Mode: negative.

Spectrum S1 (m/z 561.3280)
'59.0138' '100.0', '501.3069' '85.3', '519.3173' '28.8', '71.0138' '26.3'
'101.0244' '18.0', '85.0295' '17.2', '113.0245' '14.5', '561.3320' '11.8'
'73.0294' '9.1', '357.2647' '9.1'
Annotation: Ion formula C28H49O11-; adduct and structure open. Energy setting: 27.5.
Assigned peaks: 561.3320 = C28H49O11- (precursor) | 519.3173 = C26H47O10- | 501.3069 = C26H45O9- | 357.2647 = C20H37O5- | 113.0245 = C5H5O3- | 101.0244 = C4H5O3- | 85.0295 = C4H5O2- | 73.0294 = C3H5O2- | 71.0138 = C3H3O2- | 59.0138 = C2H3O2-

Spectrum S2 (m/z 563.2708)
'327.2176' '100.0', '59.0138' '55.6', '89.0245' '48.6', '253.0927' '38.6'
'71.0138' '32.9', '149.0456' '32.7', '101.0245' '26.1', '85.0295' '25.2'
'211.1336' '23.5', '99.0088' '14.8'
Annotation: Ion formula C26H43O13-; adduct and structure open. Energy setting: 27.5.
Assigned peaks: 327.2176 = C18H31O5- | 253.0927 = C9H17O8- | 211.1336 = C12H19O3- | 149.0456 = C5H9O5- | 101.0245 = C4H5O3- | 99.0088 = C4H3O3- | 89.0245 = C3H5O3- | 85.0295 = C4H5O2- | 71.0138 = C3H3O2- | 59.0138 = C2H3O2-

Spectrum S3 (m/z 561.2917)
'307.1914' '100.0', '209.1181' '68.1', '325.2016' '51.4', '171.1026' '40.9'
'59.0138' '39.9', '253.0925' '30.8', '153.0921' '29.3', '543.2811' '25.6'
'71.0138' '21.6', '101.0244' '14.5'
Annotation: Ion formula C27H45O12-; adduct and structure open. Energy setting: 27.5.
Assigned peaks: 543.2811 = C27H43O11- | 325.2016 = C18H29O5- | 307.1914 = C18H27O4- | 253.0925 = C9H17O8- | 209.1181 = C12H17O3- | 171.1026 = C9H15O3- | 153.0921 = C9H13O2- | 101.0244 = C4H5O3- | 71.0138 = C3H3O2- | 59.0138 = C2H3O2-

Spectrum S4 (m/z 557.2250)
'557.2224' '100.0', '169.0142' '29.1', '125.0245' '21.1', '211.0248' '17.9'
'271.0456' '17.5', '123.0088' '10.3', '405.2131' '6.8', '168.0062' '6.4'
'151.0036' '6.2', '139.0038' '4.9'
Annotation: Ion C26H37O13-, likely [M-H]- of C26H38O13; structure open. Energy setting: 27.5.
Assigned peaks: 557.2224 = C26H37O13- (precursor) | 405.2131 = C19H33O9- | 271.0456 = C11H11O8- | 211.0248 = C9H7O6- | 169.0142 = C7H5O5- | 168.0062 = C7H4O5-• | 125.0245 = C6H5O3-

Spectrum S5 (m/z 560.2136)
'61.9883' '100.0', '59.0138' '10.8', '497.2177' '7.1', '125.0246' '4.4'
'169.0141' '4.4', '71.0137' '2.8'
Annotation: Formula only (level 4): ion C28H34NO11-; adduct uncertain. Energy setting: 27.5.
Assigned peaks: 169.0141 = C7H5O5- | 125.0246 = C6H5O3- | 59.0138 = C2H3O2-

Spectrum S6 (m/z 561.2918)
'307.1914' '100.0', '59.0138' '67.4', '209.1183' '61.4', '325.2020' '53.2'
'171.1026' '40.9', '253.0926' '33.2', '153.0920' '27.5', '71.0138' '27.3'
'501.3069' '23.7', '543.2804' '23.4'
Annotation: Ion formula C27H45O12-; adduct and structure open. Energy setting: 27.5.
Assigned peaks: 543.2804 = C27H43O11- | 325.2020 = C18H29O5- | 307.1914 = C18H27O4- | 253.0926 = C9H17O8- | 209.1183 = C12H17O3- | 171.1026 = C9H15O3- | 153.0920 = C9H13O2- | 71.0138 = C3H3O2- | 59.0138 = C2H3O2-

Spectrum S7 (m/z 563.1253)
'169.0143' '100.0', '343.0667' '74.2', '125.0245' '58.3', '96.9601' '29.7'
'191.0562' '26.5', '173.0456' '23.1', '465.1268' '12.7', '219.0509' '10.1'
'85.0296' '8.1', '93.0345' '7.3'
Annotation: Ion C22H27O17-, likely [M-H]- of C22H28O17; structure open. Energy setting: 27.5.
Assigned peaks: 465.1268 = C18H25O14- | 343.0667 = C14H15O10- | 219.0509 = C8H11O7- | 191.0562 = C7H11O6- | 173.0456 = C7H9O5- | 169.0143 = C7H5O5- | 125.0245 = C6H5O3- | 93.0345 = C6H5O- | 85.0296 = C4H5O2-

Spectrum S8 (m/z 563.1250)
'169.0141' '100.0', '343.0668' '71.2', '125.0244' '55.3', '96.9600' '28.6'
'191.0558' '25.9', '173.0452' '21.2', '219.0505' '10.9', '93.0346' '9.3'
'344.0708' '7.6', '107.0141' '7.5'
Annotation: Ion C22H27O17-, likely [M-H]- of C22H28O17; structure open. Energy setting: 27.5.
Assigned peaks: 343.0668 = C14H15O10- | 219.0505 = C8H11O7- | 191.0558 = C7H11O6- | 173.0452 = C7H9O5- | 169.0141 = C7H5O5- | 125.0244 = C6H5O3- | 93.0346 = C6H5O-

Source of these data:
Organism listed for the study: Calliandra haematocephala
MS platform: Q Exactive
Project: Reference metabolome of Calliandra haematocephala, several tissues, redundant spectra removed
